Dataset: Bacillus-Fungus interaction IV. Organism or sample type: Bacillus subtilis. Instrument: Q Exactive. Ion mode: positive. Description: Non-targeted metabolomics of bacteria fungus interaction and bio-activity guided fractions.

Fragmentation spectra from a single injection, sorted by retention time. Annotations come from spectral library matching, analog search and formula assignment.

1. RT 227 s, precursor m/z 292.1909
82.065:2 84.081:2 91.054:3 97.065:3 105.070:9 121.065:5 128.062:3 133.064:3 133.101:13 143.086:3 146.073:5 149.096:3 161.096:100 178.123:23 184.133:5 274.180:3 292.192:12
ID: Likely formula C17H25NO3 ([M+H]+, ion C17H26NO3+).
Assigned peaks: 105.070 = C8H9+ | 121.065 = C8H9O+ | 133.101 = C10H13+ | 161.096 = C11H13O+ | 178.123 = C11H16NO+ | 184.133 = C10H18NO2+ | 292.192 = precursor

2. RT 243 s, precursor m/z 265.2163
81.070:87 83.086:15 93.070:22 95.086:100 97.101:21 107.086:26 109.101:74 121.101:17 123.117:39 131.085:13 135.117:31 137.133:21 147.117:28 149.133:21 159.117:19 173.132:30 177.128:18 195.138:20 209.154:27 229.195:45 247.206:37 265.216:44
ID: Composition C17H29O2+; not identified further.
Assigned peaks: 81.070 = C6H9+ | 83.086 = C6H11+ | 93.070 = C7H9+ | 95.086 = C7H11+ | 97.101 = C7H13+ | 107.086 = C8H11+ | 109.101 = C8H13+ | 121.101 = C9H13+ | 123.117 = C9H15+ | 131.085 = C10H11+ | 135.117 = C10H15+ | 137.133 = C10H17+ | 147.117 = C11H15+ | 149.133 = C11H17+ | 177.128 = C12H17O+ (loss of C5H12O) | 195.138 = C12H19O2+ (loss of C5H10) | 209.154 = C13H21O2+ (loss of C4H8) | 229.195 = C17H25+ (loss of 2 H2O) | 247.206 = C17H27O+ (loss of H2O) | 265.216 = precursor

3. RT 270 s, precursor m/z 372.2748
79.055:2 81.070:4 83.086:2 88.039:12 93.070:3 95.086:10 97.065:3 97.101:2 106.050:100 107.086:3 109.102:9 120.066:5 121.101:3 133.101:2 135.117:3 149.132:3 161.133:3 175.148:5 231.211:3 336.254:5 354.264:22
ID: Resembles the [M+H]+ spectrum of Ser-C17:0 (CCCCCCCCCCCCCCCCC(=O)NC(CO)C(=O)O, m/z 358.2952); the precursor differs by +O -H2. Formula C20H37NO5, [M+H]+. Suggests CH2 oxidized to a carbonyl. Treat the relationship as a lead only.
Assigned peaks: 81.070 = C6H9+ | 83.086 = C6H11+ | 88.039 = C3H6NO2+ | 95.086 = C7H11+ | 97.065 = C6H9O+ | 97.101 = C7H13+ | 106.050 = C3H8NO3+ | 109.102 = C8H13+ | 354.264 = C20H36NO4+ (loss of H2O)

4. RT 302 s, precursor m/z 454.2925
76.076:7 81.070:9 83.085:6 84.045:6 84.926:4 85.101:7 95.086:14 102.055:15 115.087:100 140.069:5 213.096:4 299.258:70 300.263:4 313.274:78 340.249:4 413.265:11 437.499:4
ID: [M+H]+ of LPE 16:0, C21H44NO7P (rule-based lipid annotation).
Assigned peaks: 76.076 = C3H10NO+ | 81.070 = C6H9+ | 83.085 = C6H11+ | 84.045 = C4H6NO+ | 85.101 = C6H13+ | 95.086 = C7H11+ | 102.055 = C4H8NO2+ | 299.258 = C18H35O3+ | 313.274 = C19H37O3+ | 340.249 = C19H34NO4+

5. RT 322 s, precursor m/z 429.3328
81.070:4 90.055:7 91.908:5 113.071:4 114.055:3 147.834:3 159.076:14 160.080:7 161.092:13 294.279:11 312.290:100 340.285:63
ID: Likely formula C23H44N2O5 ([M+H]+, ion C23H45N2O5+).
Assigned peaks: 90.055 = C3H8NO2+ | 159.076 = C6H11N2O3+ | 161.092 = C6H13N2O3+ | 294.279 = C19H36NO+ | 312.290 = C19H38NO2+ | 340.285 = C20H38NO3+ (loss of C3H7NO2)
Ranked candidates for C23H44N2O5 [M+H]+: CCCCCCCCCCCCCCC(O)CC(=O)NC(C)C(=O)NC(C)C(=O)O (in silico): 0.17 | other: 0.83

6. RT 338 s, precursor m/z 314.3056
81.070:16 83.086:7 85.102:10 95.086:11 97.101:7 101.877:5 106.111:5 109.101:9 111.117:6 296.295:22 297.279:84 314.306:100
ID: C19H39NO2, seen as [M+H]+. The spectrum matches Heptadecanoyl Ethanolamide, C(CCCCCCCCCC)CCCCCC(=O)NCCO (MSI level 2). Chain, branch and double-bond positions are not determined.
Assigned peaks: 81.070 = C6H9+ | 83.086 = C6H11+ | 85.102 = C6H13+ | 95.086 = C7H11+ | 97.101 = C7H13+ | 109.101 = C8H13+ | 111.117 = C8H15+ | 296.295 = C19H38NO+ (loss of H2O) | 297.279 = C19H37O2+ (loss of NH3) | 314.306 = precursor

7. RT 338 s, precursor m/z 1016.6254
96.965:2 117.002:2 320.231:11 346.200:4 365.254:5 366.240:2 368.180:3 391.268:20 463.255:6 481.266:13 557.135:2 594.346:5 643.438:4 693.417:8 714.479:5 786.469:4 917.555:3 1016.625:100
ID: Likely formula C50H87N7O13 ([M+Na]+, ion C50H87N7NaO13+). Class: Peptidomimetics.
Assigned peaks: 320.231 = C16H31N3NaO2+ | 917.555 = C45H78N6NaO12+ (loss of C5H9NO) | 1016.625 = precursor
Ranked candidates for C50H87N7O13 [M+Na]+: CC(C)CCCCCCCC1CC(=O)NC(CCC(=O)O)C(=O)NC(CC(C)C)C(=O)NC(CC(C)C)C(=O)NC(C(C)C)C(=O)NC(CC(=O)O)C(=O)NC(CC(C)C)C(=O)NC(C(C)C)C(=O)O1: 0.43 | CCC(C)CCCCCCC1CC(=O)NC(CCC(=O)O)C(=O)NC(CC(C)C)C(=O)NC(CC(C)C)C(=O)NC(C(C)C)C(=O)NC(CC(=O)O)C(=O)NC(CC(C)C)C(=O)NC(C(C)C)C(=O)O1: 0.06 | other: 0.51

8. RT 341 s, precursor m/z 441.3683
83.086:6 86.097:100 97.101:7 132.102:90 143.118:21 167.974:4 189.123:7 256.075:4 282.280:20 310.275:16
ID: Likely formula C25H48N2O4 ([M+H]+, ion C25H49N2O4+).
Assigned peaks: 83.086 = C6H11+ | 86.097 = C5H12N+ | 97.101 = C7H13+ | 132.102 = C6H14NO2+ | 143.118 = C7H15N2O+ | 189.123 = C8H17N2O3+ | 282.280 = C18H36NO+ | 310.275 = C19H36NO2+

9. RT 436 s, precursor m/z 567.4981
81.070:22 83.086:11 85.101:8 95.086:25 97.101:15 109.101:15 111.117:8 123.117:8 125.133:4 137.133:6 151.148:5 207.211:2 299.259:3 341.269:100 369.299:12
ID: The ion is best explained as C35H67O5+.
Assigned peaks: 81.070 = C6H9+ | 83.086 = C6H11+ | 85.101 = C6H13+ | 95.086 = C7H11+ | 97.101 = C7H13+ | 109.101 = C8H13+ | 111.117 = C8H15+ | 123.117 = C9H15+ | 137.133 = C10H17+ | 151.148 = C11H19+ | 341.269 = C20H37O4+ | 369.299 = C22H41O4+
